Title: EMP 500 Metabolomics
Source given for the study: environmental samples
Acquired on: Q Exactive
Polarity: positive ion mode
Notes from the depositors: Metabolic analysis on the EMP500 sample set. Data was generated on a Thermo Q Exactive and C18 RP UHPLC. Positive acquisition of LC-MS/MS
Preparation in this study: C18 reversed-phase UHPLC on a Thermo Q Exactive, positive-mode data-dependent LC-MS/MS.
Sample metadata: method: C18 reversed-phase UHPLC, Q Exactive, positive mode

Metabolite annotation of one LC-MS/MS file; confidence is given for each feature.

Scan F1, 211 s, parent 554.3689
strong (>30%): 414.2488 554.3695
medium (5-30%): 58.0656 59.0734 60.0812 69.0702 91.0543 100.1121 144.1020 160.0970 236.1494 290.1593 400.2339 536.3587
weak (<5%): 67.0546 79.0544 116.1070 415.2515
Peaks explained: 414.2488 C21H36NO7+, 58.0656 C3H8N+. Ion C30H52NO8+, likely [M+H]+ of C30H51NO8; structure open.

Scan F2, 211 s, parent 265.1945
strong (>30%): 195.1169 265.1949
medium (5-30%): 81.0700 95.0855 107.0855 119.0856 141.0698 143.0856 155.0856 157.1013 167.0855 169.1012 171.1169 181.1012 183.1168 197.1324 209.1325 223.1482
Peaks explained: 223.1482 C17H19+, 209.1325 C16H17+, 195.1169 C15H15+. Ion formula C20H25+; adduct and structure open.

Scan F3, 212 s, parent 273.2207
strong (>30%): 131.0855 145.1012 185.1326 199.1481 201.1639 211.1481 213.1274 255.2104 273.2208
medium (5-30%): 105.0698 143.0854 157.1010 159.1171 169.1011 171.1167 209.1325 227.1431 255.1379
Ion formula C19H29O+; adduct and structure open.
Candidates, with the chance of each: Androsterone, CC12CCC3C(CCC4CC(O)CCC43C)C1CCC2=O as [M+H-H2O]+, p=0.17 | 2-Androstenone, CC12CCC3C(CCC4CC=CCC43C)C1CCC2=O as [M+H]+, p=0.03 | other, p=0.80

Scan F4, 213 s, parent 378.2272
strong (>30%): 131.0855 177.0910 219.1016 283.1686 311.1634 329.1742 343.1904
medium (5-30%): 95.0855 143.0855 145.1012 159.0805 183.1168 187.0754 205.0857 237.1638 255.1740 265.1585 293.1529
Ion C21H32NO5+, likely [M+NH4]+ of C21H28O5; structure open.

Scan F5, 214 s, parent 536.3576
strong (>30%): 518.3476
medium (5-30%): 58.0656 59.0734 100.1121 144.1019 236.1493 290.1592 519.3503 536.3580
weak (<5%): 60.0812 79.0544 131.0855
Best ion formula, uncertain: C30H50NO7+. Possibly an in-source product of F1.

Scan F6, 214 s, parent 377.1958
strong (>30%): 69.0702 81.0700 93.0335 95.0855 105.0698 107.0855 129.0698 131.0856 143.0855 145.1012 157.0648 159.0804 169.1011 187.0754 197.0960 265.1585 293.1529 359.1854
Ion formula C21H29O6+; adduct and structure open.

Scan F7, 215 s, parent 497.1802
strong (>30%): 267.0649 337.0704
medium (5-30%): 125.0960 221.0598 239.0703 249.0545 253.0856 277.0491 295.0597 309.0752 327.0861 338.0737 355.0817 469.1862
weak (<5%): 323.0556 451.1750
Fragments: 337.0704 C19H13O6+, 277.0491 C17H9O4+, 267.0649 C16H11O4+, 239.0703 C15H11O3+. Best ion formula, uncertain: C27H29O9+.

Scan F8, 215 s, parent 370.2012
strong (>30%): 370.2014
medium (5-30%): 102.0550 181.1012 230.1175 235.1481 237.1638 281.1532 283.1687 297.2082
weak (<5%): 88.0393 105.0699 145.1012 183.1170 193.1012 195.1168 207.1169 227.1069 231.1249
Fragments: 283.1687 C19H23O2+, 281.1532 C19H21O2+, 237.1638 C18H21+, 235.1481 C18H19+, 230.1175 C14H16NO2+, 102.0550 C4H8NO2+. Best ion formula, uncertain: C22H28NO4+.

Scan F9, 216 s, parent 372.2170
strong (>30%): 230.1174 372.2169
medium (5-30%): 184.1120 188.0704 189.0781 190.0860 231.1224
Ion formula C22H30NO4+; adduct and structure open.

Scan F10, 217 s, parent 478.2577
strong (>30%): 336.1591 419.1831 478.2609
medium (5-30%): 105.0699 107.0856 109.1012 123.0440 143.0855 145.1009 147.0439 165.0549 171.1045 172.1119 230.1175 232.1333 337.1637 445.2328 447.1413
Fragment formulas: 336.1591 C21H22NO3+, 172.1119 C12H14N+. Ion formula C29H36NO5+; adduct and structure open.

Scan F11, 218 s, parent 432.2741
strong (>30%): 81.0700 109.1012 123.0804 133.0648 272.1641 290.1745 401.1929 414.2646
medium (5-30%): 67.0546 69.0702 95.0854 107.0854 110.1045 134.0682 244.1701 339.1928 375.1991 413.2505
Ion formula C25H38NO5+; adduct and structure open.

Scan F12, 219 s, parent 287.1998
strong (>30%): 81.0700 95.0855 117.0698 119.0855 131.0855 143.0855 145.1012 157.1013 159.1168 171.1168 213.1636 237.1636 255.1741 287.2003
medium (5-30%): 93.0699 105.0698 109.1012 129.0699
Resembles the [M+H-H2O]+ spectrum of FA 20:5;O (m/z 301.2162); the precursor differs by -CH2. (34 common, 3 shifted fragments) Ion formula C19H27O2+. The formula is firmer than the structure.

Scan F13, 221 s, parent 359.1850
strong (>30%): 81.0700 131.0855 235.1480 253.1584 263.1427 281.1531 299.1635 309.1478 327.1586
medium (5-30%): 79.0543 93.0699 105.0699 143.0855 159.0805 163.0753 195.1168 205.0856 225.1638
Fragments: 281.1531 C19H21O2+, 81.0700 C6H9+. Ion formula C21H27O5+; adduct and structure open.

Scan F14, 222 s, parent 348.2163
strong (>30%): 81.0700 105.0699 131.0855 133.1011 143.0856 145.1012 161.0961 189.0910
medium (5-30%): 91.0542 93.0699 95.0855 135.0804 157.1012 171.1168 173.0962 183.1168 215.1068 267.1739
Ion formula C20H30NO4+; adduct and structure open.

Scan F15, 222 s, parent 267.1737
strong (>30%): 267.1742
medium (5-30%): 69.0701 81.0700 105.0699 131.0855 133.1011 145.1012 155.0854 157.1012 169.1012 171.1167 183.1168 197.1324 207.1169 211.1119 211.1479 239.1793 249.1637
Ion formula C19H23O+; adduct and structure open.

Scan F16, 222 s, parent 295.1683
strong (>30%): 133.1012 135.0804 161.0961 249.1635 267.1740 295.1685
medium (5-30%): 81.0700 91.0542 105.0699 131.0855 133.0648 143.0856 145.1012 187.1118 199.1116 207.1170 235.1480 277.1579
Ion formula C20H23O2+; adduct and structure open.

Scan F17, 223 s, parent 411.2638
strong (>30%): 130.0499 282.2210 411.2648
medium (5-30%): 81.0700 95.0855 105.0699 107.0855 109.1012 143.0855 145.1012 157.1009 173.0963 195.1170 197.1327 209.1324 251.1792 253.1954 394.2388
Main product ions: 394.2388 C25H32NO3+, 282.2210 C20H28N+, 251.1792 C19H23+, 130.0499 C5H8NO3+. Best ion formula, uncertain: C25H35N2O3+.

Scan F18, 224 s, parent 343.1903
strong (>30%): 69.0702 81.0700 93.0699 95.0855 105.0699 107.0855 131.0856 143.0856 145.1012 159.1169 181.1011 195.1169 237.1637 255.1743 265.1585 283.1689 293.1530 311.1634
Fragment formulas: 283.1689 C19H23O2+, 265.1585 C19H21O+. Ion formula C21H27O4+; adduct and structure open.

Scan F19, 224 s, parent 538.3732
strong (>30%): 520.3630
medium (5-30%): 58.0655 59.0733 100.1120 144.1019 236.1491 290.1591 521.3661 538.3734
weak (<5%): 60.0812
Formula C30H51NO7 ([M+H]+), rings plus double bonds: 6. No structure assigned.

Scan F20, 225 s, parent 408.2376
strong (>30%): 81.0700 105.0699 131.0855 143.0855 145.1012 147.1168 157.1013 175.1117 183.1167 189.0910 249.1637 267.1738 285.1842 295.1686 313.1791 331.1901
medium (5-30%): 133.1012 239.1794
Ion C22H34NO6+, likely [M+NH4]+ of C22H30O6; structure open.

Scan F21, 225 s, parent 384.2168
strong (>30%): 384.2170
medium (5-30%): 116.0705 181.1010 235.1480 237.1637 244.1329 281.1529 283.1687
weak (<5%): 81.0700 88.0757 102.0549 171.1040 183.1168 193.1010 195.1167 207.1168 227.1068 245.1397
Best ion formula, uncertain: C23H30NO4+.

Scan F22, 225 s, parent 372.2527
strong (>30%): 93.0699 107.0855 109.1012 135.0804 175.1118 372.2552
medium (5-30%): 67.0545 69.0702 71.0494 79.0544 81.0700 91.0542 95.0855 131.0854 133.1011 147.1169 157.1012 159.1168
Ion C23H34NO3+, likely [M+H]+ of C23H33NO3; structure open.

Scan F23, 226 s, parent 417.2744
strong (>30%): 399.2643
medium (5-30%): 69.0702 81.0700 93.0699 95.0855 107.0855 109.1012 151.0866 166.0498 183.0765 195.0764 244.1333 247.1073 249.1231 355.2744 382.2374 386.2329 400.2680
Ion C24H37N2O4+, likely [M+H]+ of C24H36N2O4; structure open.

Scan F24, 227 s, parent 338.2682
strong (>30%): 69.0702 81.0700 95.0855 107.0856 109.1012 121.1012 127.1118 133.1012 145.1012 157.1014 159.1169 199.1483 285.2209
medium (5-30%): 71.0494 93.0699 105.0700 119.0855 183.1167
Fragments: 133.1012 C10H13+, 109.1012 C8H13+, 81.0700 C6H9+. Ion C20H36NO3+, likely [M+NH4]+ of C20H32O3; structure open.

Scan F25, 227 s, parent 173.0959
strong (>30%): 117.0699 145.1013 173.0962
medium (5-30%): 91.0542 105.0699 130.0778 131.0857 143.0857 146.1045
Ion formula C12H13O+; adduct and structure open.

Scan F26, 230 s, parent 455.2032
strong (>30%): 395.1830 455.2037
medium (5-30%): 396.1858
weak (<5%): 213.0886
Ion C24H32NaO7+, likely [M+Na]+ of C24H32O7; structure open.

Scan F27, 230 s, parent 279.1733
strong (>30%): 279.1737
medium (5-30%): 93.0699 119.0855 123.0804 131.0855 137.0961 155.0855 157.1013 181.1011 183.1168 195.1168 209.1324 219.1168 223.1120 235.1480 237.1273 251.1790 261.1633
Ion formula C20H23O+; adduct and structure open.

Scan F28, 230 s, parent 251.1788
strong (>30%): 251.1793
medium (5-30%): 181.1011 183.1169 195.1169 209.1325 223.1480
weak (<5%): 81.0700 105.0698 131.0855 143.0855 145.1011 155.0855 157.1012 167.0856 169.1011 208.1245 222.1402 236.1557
Fragments: 209.1325 C16H17+, 195.1169 C15H15+, 181.1011 C14H13+. Ion formula C19H23+; adduct and structure open. Co-elutes with F27, which gives this ion as a fragment: possibly formed in the source.

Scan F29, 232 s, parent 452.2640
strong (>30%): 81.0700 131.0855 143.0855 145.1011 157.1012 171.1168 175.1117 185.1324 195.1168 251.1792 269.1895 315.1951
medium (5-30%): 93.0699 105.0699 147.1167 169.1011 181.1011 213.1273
Ion C24H38NO7+, likely [M+NH4]+ of C24H34O7; structure open.
